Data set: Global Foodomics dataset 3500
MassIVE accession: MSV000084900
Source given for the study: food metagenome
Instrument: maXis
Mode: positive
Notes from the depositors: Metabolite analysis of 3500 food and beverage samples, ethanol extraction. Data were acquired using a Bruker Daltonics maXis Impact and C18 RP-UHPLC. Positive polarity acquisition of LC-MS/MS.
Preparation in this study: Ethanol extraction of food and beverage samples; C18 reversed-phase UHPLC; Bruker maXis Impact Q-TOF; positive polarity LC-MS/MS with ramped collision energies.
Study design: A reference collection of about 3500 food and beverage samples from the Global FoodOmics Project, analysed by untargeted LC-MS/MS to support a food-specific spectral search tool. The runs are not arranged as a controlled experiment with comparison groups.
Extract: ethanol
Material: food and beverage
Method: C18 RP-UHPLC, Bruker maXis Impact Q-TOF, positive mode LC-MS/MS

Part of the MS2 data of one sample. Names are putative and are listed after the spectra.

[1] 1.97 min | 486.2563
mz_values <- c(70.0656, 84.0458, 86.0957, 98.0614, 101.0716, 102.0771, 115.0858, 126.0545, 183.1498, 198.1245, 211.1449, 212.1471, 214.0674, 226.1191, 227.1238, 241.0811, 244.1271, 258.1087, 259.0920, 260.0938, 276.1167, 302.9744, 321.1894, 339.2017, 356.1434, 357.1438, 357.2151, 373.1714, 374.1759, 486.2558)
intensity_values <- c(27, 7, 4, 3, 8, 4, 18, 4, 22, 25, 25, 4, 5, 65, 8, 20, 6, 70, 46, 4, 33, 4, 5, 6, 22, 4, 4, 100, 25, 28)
assignment <- c("C4H8N+", NA, "C5H12N+", NA, "C4H9N2O+", NA, "C5H11N2O+", "C6H8NO2+", "C10H19N2O+", NA, NA, NA, "C4H12N3O7+", "C10H16N3O3+", NA, "C10H13N2O5+", NA, "C10H16N3O5+", "C10H15N2O6+", NA, NA, NA, "C15H29O7+", NA, "C15H22N3O7+", NA, NA, "C15H25N4O7+", NA, "C21H36N5O8+ (precursor)")
[2] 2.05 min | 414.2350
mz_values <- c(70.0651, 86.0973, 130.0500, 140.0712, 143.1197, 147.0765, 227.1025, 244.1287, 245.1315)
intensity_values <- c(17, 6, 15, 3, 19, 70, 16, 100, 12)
assignment <- c("C4H8N+", "C5H12N+", "C5H8NO3+", NA, NA, "C5H11N2O3+", "C10H15N2O4+", "C10H18N3O4+", NA)
[3] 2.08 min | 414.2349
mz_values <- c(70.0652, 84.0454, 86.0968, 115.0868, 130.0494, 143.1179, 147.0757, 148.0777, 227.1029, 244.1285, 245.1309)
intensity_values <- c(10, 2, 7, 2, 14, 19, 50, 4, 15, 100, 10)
assignment <- c("C4H8N+", NA, "C5H12N+", NA, "C5H8NO3+", "C7H15N2O+", "C5H11N2O3+", NA, "C10H15N2O4+", "C10H18N3O4+", NA)
[4] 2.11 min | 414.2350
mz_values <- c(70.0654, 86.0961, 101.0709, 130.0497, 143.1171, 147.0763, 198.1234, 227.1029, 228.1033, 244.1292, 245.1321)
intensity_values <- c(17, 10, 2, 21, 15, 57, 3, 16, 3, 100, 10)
assignment <- c("C4H8N+", "C5H12N+", NA, "C5H8NO3+", "C7H15N2O+", "C5H11N2O3+", NA, "C10H15N2O4+", NA, "C10H18N3O4+", NA)
[5] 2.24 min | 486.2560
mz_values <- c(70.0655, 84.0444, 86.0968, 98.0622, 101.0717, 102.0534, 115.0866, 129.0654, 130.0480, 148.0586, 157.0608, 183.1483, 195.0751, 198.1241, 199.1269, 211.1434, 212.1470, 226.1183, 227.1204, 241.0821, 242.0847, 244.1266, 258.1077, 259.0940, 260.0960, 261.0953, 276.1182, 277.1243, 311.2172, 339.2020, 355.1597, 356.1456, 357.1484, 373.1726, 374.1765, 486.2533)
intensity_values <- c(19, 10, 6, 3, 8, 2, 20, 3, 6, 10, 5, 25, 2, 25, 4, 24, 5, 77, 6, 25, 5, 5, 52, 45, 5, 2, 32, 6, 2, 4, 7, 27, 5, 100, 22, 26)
assignment <- c("C4H8N+", "C4H6NO+", "C5H12N+", NA, "C4H9N2O+", NA, "C5H11N2O+", NA, NA, NA, "C6H9N2O3+", "C10H19N2O+", NA, "C9H16N3O2+", NA, "C11H19N2O2+", NA, "C10H16N3O3+", NA, "C10H13N2O5+", NA, NA, "C10H16N3O5+", "C13H13N3O3+•", NA, NA, "C10H18N3O6+", NA, NA, NA, "C15H23N4O6+", NA, NA, NA, NA, "C21H36N5O8+ (precursor)")
[6] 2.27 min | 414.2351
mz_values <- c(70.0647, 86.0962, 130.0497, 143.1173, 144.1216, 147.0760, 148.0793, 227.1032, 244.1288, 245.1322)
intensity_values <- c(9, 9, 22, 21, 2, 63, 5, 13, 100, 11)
assignment <- c("C4H8N+", "C5H12N+", "C5H8NO3+", "C7H15N2O+", NA, "C5H11N2O3+", NA, "C10H15N2O4+", "C10H18N3O4+", NA)
[7] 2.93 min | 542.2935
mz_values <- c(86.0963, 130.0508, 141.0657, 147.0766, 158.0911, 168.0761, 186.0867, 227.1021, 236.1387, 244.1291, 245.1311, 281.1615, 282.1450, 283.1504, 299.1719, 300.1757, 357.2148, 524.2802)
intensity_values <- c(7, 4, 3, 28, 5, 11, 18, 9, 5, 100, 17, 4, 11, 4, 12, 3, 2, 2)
assignment <- c("C5H12N+", NA, NA, "C5H11N2O3+", NA, "C7H10N3O2+", "C7H12N3O3+", "C10H15N2O4+", "C12H18N3O2+", NA, NA, NA, NA, NA, NA, NA, NA, NA)
[8] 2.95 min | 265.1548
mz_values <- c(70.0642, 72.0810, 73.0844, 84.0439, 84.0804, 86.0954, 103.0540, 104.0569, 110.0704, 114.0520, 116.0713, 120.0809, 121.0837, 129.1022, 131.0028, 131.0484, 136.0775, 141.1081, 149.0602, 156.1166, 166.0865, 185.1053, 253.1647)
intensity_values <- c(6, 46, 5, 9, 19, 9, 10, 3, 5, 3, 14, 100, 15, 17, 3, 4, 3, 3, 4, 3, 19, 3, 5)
assignment <- c("C4H8N+", "C4H10N+", NA, "C4H6NO+", "C5H10N+", "C5H12N+", "C8H7+", NA, NA, NA, "C5H10NO2+", "C8H10N+", NA, "C6H13N2O+", NA, "C9H7O+", NA, NA, "C9H9O2+", NA, "C9H12NO2+", NA, NA)
[9] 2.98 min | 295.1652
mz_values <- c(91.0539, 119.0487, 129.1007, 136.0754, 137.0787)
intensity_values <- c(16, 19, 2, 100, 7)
assignment <- c("C7H7+", "C8H7O+", NA, "C8H10NO+", NA)
[10] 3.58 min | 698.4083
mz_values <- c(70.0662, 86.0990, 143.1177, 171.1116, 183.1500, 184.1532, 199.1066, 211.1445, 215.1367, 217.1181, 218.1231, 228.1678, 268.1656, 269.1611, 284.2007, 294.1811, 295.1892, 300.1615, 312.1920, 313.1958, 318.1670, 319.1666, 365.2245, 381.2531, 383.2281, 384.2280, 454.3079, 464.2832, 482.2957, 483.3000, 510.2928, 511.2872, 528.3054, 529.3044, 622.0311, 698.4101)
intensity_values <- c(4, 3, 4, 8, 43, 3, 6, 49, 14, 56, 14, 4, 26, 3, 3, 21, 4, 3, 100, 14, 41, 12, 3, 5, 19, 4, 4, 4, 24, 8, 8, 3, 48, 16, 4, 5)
assignment <- c(NA, NA, NA, "C8H15N2O2+", NA, NA, "C9H15N2O3+", "C11H19N2O2+", NA, "C9H17N2O4+", NA, NA, "C13H22N3O3+", NA, NA, "C15H24N3O3+", "C17H27O4+", NA, NA, NA, "C14H20N7O2+", "C18H19N6+", NA, "C24H33N2O2+", NA, NA, NA, NA, NA, NA, NA, NA, "C29H42N3O6+", NA, NA, "C32H56N7O10+ (precursor)")
[11] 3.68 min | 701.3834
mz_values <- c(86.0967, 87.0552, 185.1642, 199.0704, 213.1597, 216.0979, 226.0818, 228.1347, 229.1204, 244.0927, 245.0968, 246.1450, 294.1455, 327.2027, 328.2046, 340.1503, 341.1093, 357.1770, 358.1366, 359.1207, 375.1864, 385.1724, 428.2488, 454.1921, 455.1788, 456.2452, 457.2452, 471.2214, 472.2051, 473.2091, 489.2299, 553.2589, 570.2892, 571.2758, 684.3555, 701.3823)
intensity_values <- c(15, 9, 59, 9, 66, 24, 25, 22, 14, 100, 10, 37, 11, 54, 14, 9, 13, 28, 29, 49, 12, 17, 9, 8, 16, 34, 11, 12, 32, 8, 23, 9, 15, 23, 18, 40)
assignment <- c("C5H12N+", "C3H7N2O+", "C10H21N2O+", "C8H11N2O4+", "C11H21N2O2+", NA, "C9H12N3O4+", "C10H18N3O3+", "C13H15N3O+•", NA, NA, NA, NA, NA, NA, NA, NA, NA, NA, "C14H15N8O4+", NA, NA, NA, "C19H28N5O8+", "C21H29NO10+•", "C20H34N5O7+", NA, "C23H35O10+", "C21H32N2O10+•", NA, "C19H33N6O9+", "C24H37N6O9+", NA, NA, "C30H50N7O11+", "C30H53N8O11+ (precursor)")
[12] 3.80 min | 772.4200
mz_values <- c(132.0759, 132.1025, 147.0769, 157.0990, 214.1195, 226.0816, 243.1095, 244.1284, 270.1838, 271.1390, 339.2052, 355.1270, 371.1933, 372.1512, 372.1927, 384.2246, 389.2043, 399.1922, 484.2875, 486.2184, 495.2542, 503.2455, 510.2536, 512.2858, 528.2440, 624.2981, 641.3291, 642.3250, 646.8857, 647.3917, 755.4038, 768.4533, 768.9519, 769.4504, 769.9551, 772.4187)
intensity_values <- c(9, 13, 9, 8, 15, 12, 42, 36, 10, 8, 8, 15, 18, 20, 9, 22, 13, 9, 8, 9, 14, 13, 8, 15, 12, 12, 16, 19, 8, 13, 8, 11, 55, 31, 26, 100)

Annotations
1 (486.2563): Ion C21H36N5O8+, likely [M+H]+ of C21H35N5O8; structure open. Likely class: Polypeptides. Confidence 1.00.
Chance of each structure for C21H35N5O8 [M+H]+: CCC(C)C(N)C(=O)N1CCCC1C(=O)NC(CCC(N)=O)C(=O)NC(CCC(=O)O)C(=O)O (in silico) (11%); CC(C)CC(N)C(=O)N1CCCC1C(=O)NC(CCC(N)=O)C(=O)NC(CCC(=O)O)C(=O)O (in silico) (6%); other (83%)
2 (414.2350): Ion C18H32N5O6+, likely [M+H]+ of C18H31N5O6; structure open. Likely class: Polypeptides. Confidence 0.99.
Chance of each structure for C18H31N5O6 [M+H]+: CC(C)CC(NC(=O)CN)C(=O)N1CCCC1C(=O)NC(CCC(N)=O)C(=O)O (in silico) (6%); CCC(C)C(NC(=O)CN)C(=O)N1CCCC1C(=O)NC(CCC(N)=O)C(=O)O (in silico) (5%); other (89%)
3 (414.2349): Ion C18H32N5O6+, likely [M+H]+ of C18H31N5O6; structure open. Likely class: Polypeptides. Confidence 0.98.
Chance of each structure for C18H31N5O6 [M+H]+: CC(C)CC(NC(=O)CN)C(=O)N1CCCC1C(=O)NC(CCC(N)=O)C(=O)O (in silico) (6%); CCC(C)C(NC(=O)CN)C(=O)N1CCCC1C(=O)NC(CCC(N)=O)C(=O)O (in silico) (5%); other (89%)
4 (414.2350): Ion C18H32N5O6+, likely [M+H]+ of C18H31N5O6; structure open. Likely class: Polypeptides. Confidence 0.99.
Chance of each structure for C18H31N5O6 [M+H]+: CC(C)CC(NC(=O)CN)C(=O)N1CCCC1C(=O)NC(CCC(N)=O)C(=O)O (in silico) (6%); CCC(C)C(NC(=O)CN)C(=O)N1CCCC1C(=O)NC(CCC(N)=O)C(=O)O (in silico) (5%); other (89%)
5 (486.2560): Ion C21H36N5O8+, likely [M+H]+ of C21H35N5O8; structure open.
Chance of each structure for C21H35N5O8 [M+H]+: CCC(C)C(N)C(=O)N1CCCC1C(=O)NC(CCC(N)=O)C(=O)NC(CCC(=O)O)C(=O)O (in silico) (11%); CC(C)CC(N)C(=O)N1CCCC1C(=O)NC(CCC(N)=O)C(=O)NC(CCC(=O)O)C(=O)O (in silico) (6%); other (83%)
6 (414.2351): Ion C18H32N5O6+, likely [M+H]+ of C18H31N5O6; structure open.
Chance of each structure for C18H31N5O6 [M+H]+: CC(C)CC(NC(=O)CN)C(=O)N1CCCC1C(=O)NC(CCC(N)=O)C(=O)O (in silico) (6%); CCC(C)C(NC(=O)CN)C(=O)N1CCCC1C(=O)NC(CCC(N)=O)C(=O)O (in silico) (5%); other (89%)
7 (542.2935): Ion C23H40N7O8+, likely [M+H]+ of C23H39N7O8; structure open. Confidence 0.98.
Chance of each structure for C23H39N7O8 [M+H]+: CC(C)CC(NC(=O)CNC(=O)C(N)CCC(N)=O)C(=O)N1CCCC1C(=O)NC(CCC(N)=O)C(=O)O (in silico) (10%); CCC(C)C(NC(=O)CNC(=O)C(N)CCC(N)=O)C(=O)N1CCCC1C(=O)NC(CCC(N)=O)C(=O)O (in silico) (3%); other (87%)
8 (265.1548): Ion C14H21N2O3+, likely [M+H]+ of C14H20N2O3; structure open.
9 (295.1652): H-Tyr-Leu-OH, CC(C)CC(NC(=O)C(N)Cc1ccc(O)cc1)C(=O)O or a close isomer (C15H22N2O4, [M+H]+).
Chance of each structure for C15H22N2O4 [M+H]+: H-Tyr-Leu-OH, CC(C)CC(NC(=O)C(N)Cc1ccc(O)cc1)C(=O)O (41%); H-Tyr-Ile-OH, CCC(C)C(NC(=O)C(N)Cc1ccc(O)cc1)C(=O)O (9%); other (50%)
10 (698.4083): Ion C32H56N7O10+, likely [M+H]+ of C32H55N7O10; structure open. Confidence 0.99.
11 (701.3834): Ion C30H53N8O11+, likely [M+H]+ of C30H52N8O11; structure open. Likely class: Carboxylic acids and derivatives.
12 (772.4200): No annotation.
